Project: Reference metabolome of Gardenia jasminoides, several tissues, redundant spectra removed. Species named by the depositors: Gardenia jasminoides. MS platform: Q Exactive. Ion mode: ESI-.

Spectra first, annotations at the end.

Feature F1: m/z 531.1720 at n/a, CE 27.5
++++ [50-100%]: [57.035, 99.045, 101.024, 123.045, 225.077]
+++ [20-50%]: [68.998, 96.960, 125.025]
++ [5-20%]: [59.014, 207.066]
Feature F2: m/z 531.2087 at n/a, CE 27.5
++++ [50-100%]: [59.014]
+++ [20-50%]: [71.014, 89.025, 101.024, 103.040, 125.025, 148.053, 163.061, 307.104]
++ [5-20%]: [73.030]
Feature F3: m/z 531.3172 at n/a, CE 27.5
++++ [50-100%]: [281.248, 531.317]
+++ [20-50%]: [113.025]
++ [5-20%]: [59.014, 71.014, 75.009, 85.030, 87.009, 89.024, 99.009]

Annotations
F1 (531.1720): Composition C23H31O14-; not identified further.
Peaks:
57.035 C3H5O-
59.014 C2H3O2-
68.998 C3HO2-
99.045 C5H7O2-
101.024 C4H5O3-
123.045 C7H7O2-
125.025 C6H5O3-
207.066 C11H11O4-
225.077 C11H13O5-
F2 (531.2087): Composition C24H35O13-; not identified further.
Peaks:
59.014 C2H3O2-
71.014 C3H3O2-
73.030 C3H5O2-
89.025 C3H5O3-
101.024 C4H5O3-
103.040 C4H7O3-
125.025 C6H5O3-
148.053 C9H8O2-•
163.061 C6H11O5-
307.104 C12H19O9-
F3 (531.3172): Ion C27H47O10-, likely [M-H]- of C27H48O10; structure open. Estimated probability 0.96.
Peaks:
59.014 C2H3O2-
71.014 C3H3O2-
75.009 C2H3O3-
85.030 C4H5O2-
87.009 C3H3O3-
89.024 C3H5O3-
99.009 C4H3O3-
113.025 C5H5O3-
281.248 C18H33O2-
531.317 precursor
Ranked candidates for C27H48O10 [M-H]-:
CCCCCCCCC=CCCCCCCCC(=O)OCC(O)COC1OC(C(=O)O)C(O)C(O)C1O (in silico) 8%
CCCCCCCCC=CCCCCCCCC(=O)OCC(CO)OC1OC(C(=O)O)C(O)C(O)C1O (in silico) 5%
CCCCCCCCC=CCCCCCCCC(=O)OC(CO)COC1OC(C(=O)O)C(O)C(O)C1O (in silico) 4%
none of these 83%
